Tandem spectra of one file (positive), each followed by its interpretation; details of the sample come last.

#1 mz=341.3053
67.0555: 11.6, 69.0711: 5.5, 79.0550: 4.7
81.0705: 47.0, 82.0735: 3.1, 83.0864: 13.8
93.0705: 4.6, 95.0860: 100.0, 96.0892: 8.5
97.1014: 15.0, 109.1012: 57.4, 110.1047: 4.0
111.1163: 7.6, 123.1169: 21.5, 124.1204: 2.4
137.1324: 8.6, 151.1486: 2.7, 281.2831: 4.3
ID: The ion is C21H41O3+. Observed at 531 s.
Assigned peaks: m/z 79.0550 C6H7+; m/z 81.0705 C6H9+; m/z 83.0864 C6H11+; m/z 93.0705 C7H9+; m/z 95.0860 C7H11+; m/z 97.1014 C7H13+; m/z 109.1012 C8H13+; m/z 111.1163 C8H15+; m/z 123.1169 C9H15+; m/z 137.1324 C10H17+

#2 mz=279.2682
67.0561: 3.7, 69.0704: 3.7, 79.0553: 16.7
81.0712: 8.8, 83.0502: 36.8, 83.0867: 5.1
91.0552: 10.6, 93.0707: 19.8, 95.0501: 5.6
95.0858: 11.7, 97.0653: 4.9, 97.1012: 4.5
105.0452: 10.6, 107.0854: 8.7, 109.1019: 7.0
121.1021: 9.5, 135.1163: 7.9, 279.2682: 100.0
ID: The ion is C19H35O+. Observed at 537 s.
Assigned peaks: m/z 69.0704 C5H9+; m/z 79.0553 C6H7+; m/z 83.0502 C5H7O+; m/z 91.0552 C7H7+; m/z 93.0707 C7H9+; m/z 95.0501 C6H7O+; m/z 95.0858 C7H11+; m/z 97.0653 C6H9O+; m/z 97.1012 C7H13+; m/z 107.0854 C8H11+; m/z 109.1019 C8H13+; m/z 279.2682 C19H35O+ precursor

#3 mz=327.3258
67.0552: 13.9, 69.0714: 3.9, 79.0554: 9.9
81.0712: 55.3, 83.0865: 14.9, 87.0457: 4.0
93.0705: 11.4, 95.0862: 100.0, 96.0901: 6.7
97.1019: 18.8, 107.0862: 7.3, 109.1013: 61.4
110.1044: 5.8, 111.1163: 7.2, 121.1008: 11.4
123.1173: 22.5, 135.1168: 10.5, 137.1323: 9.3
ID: C21H43O2+; most likely C21H42O2 as [M+H]+. No structure assigned. Observed at 537 s.
Assigned peaks: m/z 67.0552 C5H7+; m/z 83.0865 C6H11+; m/z 93.0705 C7H9+; m/z 95.0862 C7H11+; m/z 97.1019 C7H13+; m/z 107.0862 C8H11+; m/z 109.1013 C8H13+; m/z 111.1163 C8H15+; m/z 123.1173 C9H15+; m/z 137.1323 C10H17+

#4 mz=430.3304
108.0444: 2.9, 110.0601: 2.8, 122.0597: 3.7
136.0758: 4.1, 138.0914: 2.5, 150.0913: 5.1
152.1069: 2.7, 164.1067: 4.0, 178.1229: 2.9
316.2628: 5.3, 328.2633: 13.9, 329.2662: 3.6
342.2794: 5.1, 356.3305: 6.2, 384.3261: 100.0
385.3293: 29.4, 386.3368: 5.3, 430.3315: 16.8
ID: C27H44NO3+; most likely C27H43NO3 as [M+H]+. No structure assigned. Observed at 538 s.
Assigned peaks: m/z 136.0758 C8H10NO+; m/z 150.0913 C9H12NO+; m/z 316.2628 C21H34NO+; m/z 328.2633 C22H34NO+; m/z 342.2794 C23H36NO+; m/z 356.3305 C25H42N+; m/z 384.3261 C26H42NO+; m/z 430.3315 C27H44NO3+ precursor

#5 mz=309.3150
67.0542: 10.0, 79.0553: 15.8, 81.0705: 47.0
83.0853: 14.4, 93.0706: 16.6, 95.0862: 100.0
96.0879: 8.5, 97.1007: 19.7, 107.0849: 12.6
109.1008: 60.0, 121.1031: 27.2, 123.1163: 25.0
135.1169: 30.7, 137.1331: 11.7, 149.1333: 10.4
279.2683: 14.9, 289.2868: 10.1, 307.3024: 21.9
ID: The ion is C21H41O+. Observed at 538 s.
Assigned peaks: m/z 67.0542 C5H7+; m/z 79.0553 C6H7+; m/z 81.0705 C6H9+; m/z 83.0853 C6H11+; m/z 93.0706 C7H9+; m/z 95.0862 C7H11+; m/z 97.1007 C7H13+; m/z 107.0849 C8H11+; m/z 109.1008 C8H13+; m/z 123.1163 C9H15+; m/z 137.1331 C10H17+; m/z 149.1333 C11H17+; m/z 279.2683 C19H35O+
Candidates for C21H40O [M+H]+, with the chance of each: henicos-6-en-2-one, CCCCCCCCCCCCCCC=CCCCC(C)=O: 0.17; henicos-6-en-11-one, CCCCCC=CCCCC(=O)CCCCCCCCCC: 0.04; not listed: 0.79

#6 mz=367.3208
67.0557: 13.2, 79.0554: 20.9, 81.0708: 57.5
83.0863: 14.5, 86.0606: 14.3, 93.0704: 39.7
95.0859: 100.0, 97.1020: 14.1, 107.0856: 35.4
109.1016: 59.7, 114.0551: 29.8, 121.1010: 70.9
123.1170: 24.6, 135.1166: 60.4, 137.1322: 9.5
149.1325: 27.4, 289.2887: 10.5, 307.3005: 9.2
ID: The ion is C23H43O3+. Observed at 538 s.
Assigned peaks: m/z 81.0708 C6H9+; m/z 83.0863 C6H11+; m/z 93.0704 C7H9+; m/z 95.0859 C7H11+; m/z 97.1020 C7H13+; m/z 107.0856 C8H11+; m/z 109.1016 C8H13+; m/z 123.1170 C9H15+; m/z 137.1322 C10H17+; m/z 149.1325 C11H17+; m/z 289.2887 C21H37+; m/z 307.3005 C21H39O+

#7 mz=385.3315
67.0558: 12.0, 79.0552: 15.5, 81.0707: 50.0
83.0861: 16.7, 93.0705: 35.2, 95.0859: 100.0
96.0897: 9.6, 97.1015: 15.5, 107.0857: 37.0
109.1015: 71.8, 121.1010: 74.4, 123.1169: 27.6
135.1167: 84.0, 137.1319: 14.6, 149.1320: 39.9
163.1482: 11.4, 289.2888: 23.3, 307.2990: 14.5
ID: The ion is C23H45O4+. Observed at 539 s.
Assigned peaks: m/z 79.0552 C6H7+; m/z 81.0707 C6H9+; m/z 83.0861 C6H11+; m/z 93.0705 C7H9+; m/z 95.0859 C7H11+; m/z 97.1015 C7H13+; m/z 107.0857 C8H11+; m/z 109.1015 C8H13+; m/z 123.1169 C9H15+; m/z 137.1319 C10H17+; m/z 149.1320 C11H17+; m/z 163.1482 C12H19+; m/z 289.2888 C21H37+; m/z 307.2990 C21H39O+

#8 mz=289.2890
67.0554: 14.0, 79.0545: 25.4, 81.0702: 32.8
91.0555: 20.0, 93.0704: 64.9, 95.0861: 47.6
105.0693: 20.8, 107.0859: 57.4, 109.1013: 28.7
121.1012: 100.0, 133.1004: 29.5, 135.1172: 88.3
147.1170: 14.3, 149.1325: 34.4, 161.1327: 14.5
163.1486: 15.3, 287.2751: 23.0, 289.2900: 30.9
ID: The ion is C21H37+. Observed at 541 s.
Assigned peaks: m/z 79.0545 C6H7+; m/z 81.0702 C6H9+; m/z 93.0704 C7H9+; m/z 95.0861 C7H11+; m/z 105.0693 C8H9+; m/z 107.0859 C8H11+; m/z 109.1013 C8H13+; m/z 147.1170 C11H15+; m/z 149.1325 C11H17+; m/z 161.1327 C12H17+; m/z 163.1486 C12H19+; m/z 289.2900 C21H37+ precursor

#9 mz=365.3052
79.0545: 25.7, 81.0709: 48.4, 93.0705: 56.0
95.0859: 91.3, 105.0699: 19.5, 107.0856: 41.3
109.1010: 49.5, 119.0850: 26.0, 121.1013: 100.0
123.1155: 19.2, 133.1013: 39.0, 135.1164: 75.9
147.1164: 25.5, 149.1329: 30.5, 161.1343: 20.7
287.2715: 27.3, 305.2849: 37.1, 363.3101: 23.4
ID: The ion is C23H41O3+. Observed at 544 s.
Assigned peaks: m/z 79.0545 C6H7+; m/z 81.0709 C6H9+; m/z 93.0705 C7H9+; m/z 95.0859 C7H11+; m/z 105.0699 C8H9+; m/z 107.0856 C8H11+; m/z 109.1010 C8H13+; m/z 119.0850 C9H11+; m/z 133.1013 C10H13+; m/z 147.1164 C11H15+; m/z 149.1329 C11H17+; m/z 305.2849 C21H37O+

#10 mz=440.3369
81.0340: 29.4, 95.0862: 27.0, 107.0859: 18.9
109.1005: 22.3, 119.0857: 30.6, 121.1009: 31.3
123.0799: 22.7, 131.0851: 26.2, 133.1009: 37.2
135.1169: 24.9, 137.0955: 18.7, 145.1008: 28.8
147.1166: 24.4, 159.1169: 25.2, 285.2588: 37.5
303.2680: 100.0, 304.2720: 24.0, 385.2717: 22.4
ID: C25H46NO5+; most likely C25H42O5 as [M+NH4]+. No structure assigned. Likely class: Fatty Acyls. Observed at 552 s.
Assigned peaks: m/z 81.0340 C5H5O+; m/z 95.0862 C7H11+; m/z 107.0859 C8H11+; m/z 109.1005 C8H13+; m/z 119.0857 C9H11+; m/z 123.0799 C8H11O+; m/z 131.0851 C10H11+; m/z 133.1009 C10H13+; m/z 137.0955 C9H13O+; m/z 145.1008 C11H13+; m/z 147.1166 C11H15+; m/z 159.1169 C12H15+; m/z 303.2680 C21H35O+

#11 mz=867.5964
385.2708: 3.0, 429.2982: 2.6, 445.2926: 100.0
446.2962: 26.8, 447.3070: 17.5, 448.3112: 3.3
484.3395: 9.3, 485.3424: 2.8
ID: The ion is C50H84NaO10+. Observed at 554 s.
Assigned peaks: m/z 445.2926 C25H42NaO5+

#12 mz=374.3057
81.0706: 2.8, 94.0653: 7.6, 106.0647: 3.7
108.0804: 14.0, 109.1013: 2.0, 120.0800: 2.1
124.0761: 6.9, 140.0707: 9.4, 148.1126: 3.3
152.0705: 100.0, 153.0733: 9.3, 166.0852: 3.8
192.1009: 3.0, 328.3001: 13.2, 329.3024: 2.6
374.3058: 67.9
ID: The ion is C24H40NO2+. Observed at 555 s.
Assigned peaks: m/z 94.0653 C6H8N+; m/z 108.0804 C7H10N+; m/z 124.0761 C7H10NO+; m/z 140.0707 C7H10NO2+; m/z 152.0705 C8H10NO2+; m/z 328.3001 C23H38N+; m/z 374.3058 C24H40NO2+ precursor

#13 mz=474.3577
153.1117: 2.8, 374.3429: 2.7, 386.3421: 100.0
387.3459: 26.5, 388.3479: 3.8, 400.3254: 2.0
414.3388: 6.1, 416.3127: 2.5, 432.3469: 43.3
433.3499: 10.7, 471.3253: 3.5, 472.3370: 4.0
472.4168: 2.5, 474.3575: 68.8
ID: The ion is C29H48NO4+. Observed at 555 s.
Assigned peaks: m/z 386.3421 C26H44NO+; m/z 414.3388 C27H44NO2+; m/z 432.3469 C27H46NO3+; m/z 474.3575 C29H48NO4+ precursor

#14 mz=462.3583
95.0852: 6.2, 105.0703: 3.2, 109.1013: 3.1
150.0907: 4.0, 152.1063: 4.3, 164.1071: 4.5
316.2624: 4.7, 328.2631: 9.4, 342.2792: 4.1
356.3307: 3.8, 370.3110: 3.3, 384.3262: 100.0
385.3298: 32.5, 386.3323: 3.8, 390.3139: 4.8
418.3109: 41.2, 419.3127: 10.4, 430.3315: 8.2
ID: The ion is C28H48NO4+. Observed at 558 s.
Assigned peaks: m/z 95.0852 C7H11+; m/z 150.0907 C9H12NO+; m/z 152.1063 C9H14NO+; m/z 164.1071 C10H14NO+; m/z 328.2631 C22H34NO+; m/z 342.2792 C23H36NO+; m/z 384.3262 C26H42NO+; m/z 430.3315 C27H44NO3+

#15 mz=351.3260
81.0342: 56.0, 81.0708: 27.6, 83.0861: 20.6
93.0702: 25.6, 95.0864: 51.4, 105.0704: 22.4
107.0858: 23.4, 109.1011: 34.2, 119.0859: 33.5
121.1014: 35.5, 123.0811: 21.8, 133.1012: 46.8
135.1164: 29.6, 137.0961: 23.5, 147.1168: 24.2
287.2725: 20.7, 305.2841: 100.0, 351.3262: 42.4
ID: The ion is C23H43O2+. This ion alone may not settle the call. Observed at 560 s.
Assigned peaks: m/z 81.0342 C5H5O+; m/z 81.0708 C6H9+; m/z 83.0861 C6H11+; m/z 93.0702 C7H9+; m/z 95.0864 C7H11+; m/z 105.0704 C8H9+; m/z 107.0858 C8H11+; m/z 109.1011 C8H13+; m/z 119.0859 C9H11+; m/z 123.0811 C8H11O+; m/z 133.1012 C10H13+; m/z 137.0961 C9H13O+; m/z 147.1168 C11H15+; m/z 305.2841 C21H37O+; m/z 351.3262 C23H43O2+ precursor

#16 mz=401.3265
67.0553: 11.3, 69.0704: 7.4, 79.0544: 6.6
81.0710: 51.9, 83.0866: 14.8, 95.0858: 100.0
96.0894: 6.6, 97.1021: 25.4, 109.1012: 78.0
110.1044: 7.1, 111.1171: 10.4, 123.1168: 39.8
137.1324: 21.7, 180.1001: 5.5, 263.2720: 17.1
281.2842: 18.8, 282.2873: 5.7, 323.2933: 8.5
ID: C23H45O5+; most likely C23H44O5 as [M+H]+. No structure assigned. Observed at 563 s.
Assigned peaks: m/z 67.0553 C5H7+; m/z 69.0704 C5H9+; m/z 79.0544 C6H7+; m/z 81.0710 C6H9+; m/z 83.0866 C6H11+; m/z 95.0858 C7H11+; m/z 97.1021 C7H13+; m/z 109.1012 C8H13+; m/z 111.1171 C8H15+; m/z 123.1168 C9H15+; m/z 137.1324 C10H17+; m/z 281.2842 C19H37O+

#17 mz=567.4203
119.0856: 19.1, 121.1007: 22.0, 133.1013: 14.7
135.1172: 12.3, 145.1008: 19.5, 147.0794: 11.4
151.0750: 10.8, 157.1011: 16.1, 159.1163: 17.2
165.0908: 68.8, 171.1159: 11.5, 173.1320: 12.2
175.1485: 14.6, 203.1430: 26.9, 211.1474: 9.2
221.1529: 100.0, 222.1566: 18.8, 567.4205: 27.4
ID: The ion is C40H55O2+. Likely class: Prenol lipids. Observed at 565 s.
Assigned peaks: m/z 119.0856 C9H11+; m/z 133.1013 C10H13+; m/z 145.1008 C11H13+; m/z 151.0750 C9H11O2+; m/z 157.1011 C12H13+; m/z 159.1163 C12H15+; m/z 165.0908 C10H13O2+; m/z 173.1320 C13H17+; m/z 175.1485 C13H19+; m/z 203.1430 C14H19O+; m/z 211.1474 C16H19+; m/z 221.1529 C14H21O2+; m/z 567.4205 C40H55O2+ precursor
Candidates for C40H54O2 [M+H]+, with the chance of each: CC(C=CC=C(C)C=CC1=C(C)CC(O)CC1(C)C)=CC=CC=C(C)C=CC=C(C)C=CC1C(C)=CC(=O)CC1(C)C: 0.13; not listed: 0.87

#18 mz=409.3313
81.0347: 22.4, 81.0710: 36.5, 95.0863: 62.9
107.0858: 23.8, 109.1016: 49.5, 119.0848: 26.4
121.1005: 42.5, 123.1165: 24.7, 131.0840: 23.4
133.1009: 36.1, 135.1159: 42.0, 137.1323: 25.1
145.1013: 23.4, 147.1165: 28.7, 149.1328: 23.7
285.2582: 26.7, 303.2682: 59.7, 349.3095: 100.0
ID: The ion is C25H45O4+. Observed at 568 s.
Assigned peaks: m/z 81.0710 C6H9+; m/z 95.0863 C7H11+; m/z 107.0858 C8H11+; m/z 109.1016 C8H13+; m/z 119.0848 C9H11+; m/z 123.1165 C9H15+; m/z 133.1009 C10H13+; m/z 137.1323 C10H17+; m/z 145.1013 C11H13+; m/z 147.1165 C11H15+; m/z 149.1328 C11H17+; m/z 303.2682 C21H35O+; m/z 349.3095 C23H41O2+

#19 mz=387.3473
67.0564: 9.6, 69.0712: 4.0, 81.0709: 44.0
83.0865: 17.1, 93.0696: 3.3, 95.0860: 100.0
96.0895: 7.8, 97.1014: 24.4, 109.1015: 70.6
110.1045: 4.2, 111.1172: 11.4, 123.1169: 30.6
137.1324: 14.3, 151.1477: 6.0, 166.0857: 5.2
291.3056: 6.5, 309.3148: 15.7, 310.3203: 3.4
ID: C23H47O4+; most likely C23H46O4 as [M+H]+. No structure assigned. Observed at 570 s.
Assigned peaks: m/z 81.0709 C6H9+; m/z 83.0865 C6H11+; m/z 95.0860 C7H11+; m/z 97.1014 C7H13+; m/z 109.1015 C8H13+; m/z 111.1172 C8H15+; m/z 123.1169 C9H15+; m/z 137.1324 C10H17+; m/z 151.1477 C11H19+; m/z 291.3056 C21H39+; m/z 309.3148 C21H41O+
Candidates for C23H46O4 [M+H]+, with the chance of each: CCCCCCCCCCCCCCCCCC(O)CC(O)COC(C)=O (in silico): 0.19; not listed: 0.81

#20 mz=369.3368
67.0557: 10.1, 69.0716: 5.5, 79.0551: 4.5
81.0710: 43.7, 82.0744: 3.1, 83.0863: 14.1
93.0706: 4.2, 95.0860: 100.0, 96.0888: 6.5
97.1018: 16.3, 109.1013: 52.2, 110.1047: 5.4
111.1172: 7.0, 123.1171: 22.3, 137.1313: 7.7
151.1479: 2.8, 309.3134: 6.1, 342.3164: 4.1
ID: The ion is C23H45O3+. Observed at 570 s.
Assigned peaks: m/z 79.0551 C6H7+; m/z 83.0863 C6H11+; m/z 93.0706 C7H9+; m/z 95.0860 C7H11+; m/z 97.1018 C7H13+; m/z 109.1013 C8H13+; m/z 111.1172 C8H15+; m/z 123.1171 C9H15+

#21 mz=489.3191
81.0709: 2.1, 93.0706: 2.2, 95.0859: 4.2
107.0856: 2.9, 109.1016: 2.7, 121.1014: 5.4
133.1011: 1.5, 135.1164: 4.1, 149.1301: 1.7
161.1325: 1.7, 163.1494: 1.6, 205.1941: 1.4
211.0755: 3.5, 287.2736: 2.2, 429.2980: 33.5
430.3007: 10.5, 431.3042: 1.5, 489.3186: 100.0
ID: C27H46NaO6+; most likely C27H46O6 as [M+Na]+. No structure assigned. Observed at 574 s.
Assigned peaks: m/z 81.0709 C6H9+; m/z 93.0706 C7H9+; m/z 95.0859 C7H11+; m/z 107.0856 C8H11+; m/z 109.1016 C8H13+; m/z 133.1011 C10H13+; m/z 161.1325 C12H17+; m/z 211.0755 C14H11O2+; m/z 287.2736 C21H35+; m/z 429.2980 C25H42NaO4+; m/z 489.3186 C27H46NaO6+ precursor
Candidates for C27H46O6 [M+Na]+, with the chance of each: CC(=O)OCCC(CCCC1(C)C(C)CCC2(C)C(COC(C)=O)CCCC12)COC(C)=O (in silico): 0.11; CC(=O)OCCC(C)CCC1(C)C(C)C(OC(C)=O)C(OC(C)=O)C2C(C)(C)CCCC21C (in silico): 0.05; not listed: 0.84

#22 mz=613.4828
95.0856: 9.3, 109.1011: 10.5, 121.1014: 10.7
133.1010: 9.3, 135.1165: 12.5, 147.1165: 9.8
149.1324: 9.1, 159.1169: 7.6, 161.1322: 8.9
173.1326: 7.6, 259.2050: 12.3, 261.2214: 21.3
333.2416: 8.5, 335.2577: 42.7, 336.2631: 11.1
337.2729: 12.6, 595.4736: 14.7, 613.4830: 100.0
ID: C39H65O5+; most likely C39H64O5 as [M+H]+. No structure assigned. Likely class: Glycerolipids. Observed at 577 s.
Assigned peaks: m/z 95.0856 C7H11+; m/z 109.1011 C8H13+; m/z 133.1010 C10H13+; m/z 147.1165 C11H15+; m/z 149.1324 C11H17+; m/z 159.1169 C12H15+; m/z 161.1322 C12H17+; m/z 173.1326 C13H17+; m/z 259.2050 C18H27O+; m/z 261.2214 C18H29O+; m/z 333.2416 C21H33O3+; m/z 335.2577 C21H35O3+; m/z 337.2729 C21H37O3+; m/z 595.4736 C39H63O4+; m/z 613.4830 C39H65O5+ precursor

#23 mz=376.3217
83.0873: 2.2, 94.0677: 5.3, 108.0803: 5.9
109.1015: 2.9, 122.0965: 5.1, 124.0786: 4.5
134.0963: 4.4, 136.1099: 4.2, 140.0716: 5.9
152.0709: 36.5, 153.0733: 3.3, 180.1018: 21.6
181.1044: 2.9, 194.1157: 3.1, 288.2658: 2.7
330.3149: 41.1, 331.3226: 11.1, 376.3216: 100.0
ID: C24H42NO2+; most likely C24H41NO2 as [M+H]+. No structure assigned. Observed at 577 s.
Assigned peaks: m/z 108.0803 C7H10N+; m/z 109.1015 C8H13+; m/z 122.0965 C8H12N+; m/z 134.0963 C9H12N+; m/z 140.0716 C7H10NO2+; m/z 152.0709 C8H10NO2+; m/z 180.1018 C10H14NO2+; m/z 330.3149 C23H40N+; m/z 331.3226 C23H41N+•; m/z 376.3216 C24H42NO2+ precursor
Candidates for C24H41NO2 [M+H]+, with the chance of each: 2-[4-(hexadecylamino)phenyl]acetic acid, CCCCCCCCCCCCCCCCNc1ccc(CC(=O)O)cc1: 0.11; not listed: 0.89

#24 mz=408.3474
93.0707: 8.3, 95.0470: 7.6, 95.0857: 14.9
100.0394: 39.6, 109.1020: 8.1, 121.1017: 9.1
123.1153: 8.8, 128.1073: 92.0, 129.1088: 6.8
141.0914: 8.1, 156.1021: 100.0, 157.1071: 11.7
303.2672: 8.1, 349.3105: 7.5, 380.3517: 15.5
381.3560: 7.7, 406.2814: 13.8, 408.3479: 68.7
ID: The ion is C25H46NO3+. Observed at 580 s.
Assigned peaks: m/z 93.0707 C7H9+; m/z 95.0857 C7H11+; m/z 100.0394 C4H6NO2+; m/z 109.1020 C8H13+; m/z 128.1073 C7H14NO+; m/z 141.0914 C8H13O2+; m/z 156.1021 C8H14NO2+; m/z 349.3105 C23H41O2+; m/z 380.3517 C24H46NO2+; m/z 408.3479 C25H46NO3+ precursor

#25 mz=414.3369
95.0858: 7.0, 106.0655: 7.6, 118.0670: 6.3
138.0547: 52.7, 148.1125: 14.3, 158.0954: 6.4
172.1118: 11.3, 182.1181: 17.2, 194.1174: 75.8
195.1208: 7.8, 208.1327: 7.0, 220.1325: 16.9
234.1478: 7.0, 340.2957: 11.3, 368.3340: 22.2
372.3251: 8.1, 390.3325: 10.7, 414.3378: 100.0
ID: The ion is C27H44NO2+. Observed at 582 s.
Assigned peaks: m/z 95.0858 C7H11+; m/z 106.0655 C7H8N+; m/z 138.0547 C7H8NO2+; m/z 148.1125 C10H14N+; m/z 172.1118 C12H14N+; m/z 182.1181 C10H16NO2+; m/z 194.1174 C11H16NO2+; m/z 208.1327 C12H18NO2+; m/z 372.3251 C25H42NO+; m/z 414.3378 C27H44NO2+ precursor
Candidates for C27H43NO2 [M+H]+, with the chance of each: CC(C)CCCC(C)C1CCC2C3CC(=O)OC(C)(CCC=CC#N)C3CCC12C: 0.15; not listed: 0.85

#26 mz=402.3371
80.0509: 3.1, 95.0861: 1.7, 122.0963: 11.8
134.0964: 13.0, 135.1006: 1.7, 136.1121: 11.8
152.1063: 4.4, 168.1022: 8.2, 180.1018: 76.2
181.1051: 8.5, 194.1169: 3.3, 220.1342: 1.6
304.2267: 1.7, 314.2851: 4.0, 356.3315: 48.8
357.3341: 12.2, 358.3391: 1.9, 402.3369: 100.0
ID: C26H44NO2+; most likely C26H43NO2 as [M+H]+. No structure assigned. Observed at 584 s.
Assigned peaks: m/z 122.0963 C8H12N+; m/z 134.0964 C9H12N+; m/z 136.1121 C9H14N+; m/z 152.1063 C9H14NO+; m/z 168.1022 C9H14NO2+; m/z 180.1018 C10H14NO2+; m/z 194.1169 C11H16NO2+; m/z 314.2851 C22H36N+; m/z 356.3315 C25H42N+; m/z 402.3369 C26H44NO2+ precursor

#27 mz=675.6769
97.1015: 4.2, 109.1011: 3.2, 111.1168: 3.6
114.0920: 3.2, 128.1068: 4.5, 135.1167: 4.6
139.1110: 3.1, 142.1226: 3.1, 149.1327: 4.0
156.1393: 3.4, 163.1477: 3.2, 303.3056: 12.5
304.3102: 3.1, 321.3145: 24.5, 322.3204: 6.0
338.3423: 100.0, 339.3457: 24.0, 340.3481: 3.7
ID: The ion is C44H87N2O2+. Observed at 585 s.
Assigned peaks: m/z 97.1015 C7H13+; m/z 128.1068 C7H14NO+; m/z 303.3056 C22H39+; m/z 321.3145 C22H41O+; m/z 338.3423 C22H44NO+

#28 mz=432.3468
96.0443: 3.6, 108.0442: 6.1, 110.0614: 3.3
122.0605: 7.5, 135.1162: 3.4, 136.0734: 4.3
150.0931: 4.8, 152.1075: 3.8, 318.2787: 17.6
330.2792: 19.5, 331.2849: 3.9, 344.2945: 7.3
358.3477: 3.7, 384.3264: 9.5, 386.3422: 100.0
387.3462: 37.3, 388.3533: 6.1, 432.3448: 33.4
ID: C27H46NO3+; most likely C27H45NO3 as [M+H]+. No structure assigned. Observed at 587 s.
Assigned peaks: m/z 108.0442 C6H6NO+; m/z 122.0605 C7H8NO+; m/z 318.2787 C21H36NO+; m/z 330.2792 C22H36NO+; m/z 344.2945 C23H38NO+; m/z 384.3264 C26H42NO+; m/z 386.3422 C26H44NO+; m/z 432.3448 C27H46NO3+ precursor

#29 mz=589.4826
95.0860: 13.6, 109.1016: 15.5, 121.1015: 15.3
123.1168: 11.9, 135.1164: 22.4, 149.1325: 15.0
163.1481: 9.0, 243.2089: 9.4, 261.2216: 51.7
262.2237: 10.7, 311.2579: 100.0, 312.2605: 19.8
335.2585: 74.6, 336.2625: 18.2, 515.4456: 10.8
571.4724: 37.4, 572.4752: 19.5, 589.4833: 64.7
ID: The ion is C37H65O5+. Observed at 590 s.
Assigned peaks: m/z 95.0860 C7H11+; m/z 109.1016 C8H13+; m/z 123.1168 C9H15+; m/z 149.1325 C11H17+; m/z 163.1481 C12H19+; m/z 261.2216 C18H29O+; m/z 311.2579 C19H35O3+; m/z 335.2585 C21H35O3+; m/z 515.4456 C34H59O3+; m/z 571.4724 C37H63O4+; m/z 589.4833 C37H65O5+ precursor

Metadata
Source given for the study: food metagenome
Mass spectrometer: maXis
Preparation in this study: Food samples extracted following Global FoodOmics protocol; analysed by untargeted LC-MS/MS on a maXis qTOF instrument; injection volume and dilution vary.
This injection: method: dilution 1x; material: avocado
Study: GFOP - subsets - Qemistree
Repository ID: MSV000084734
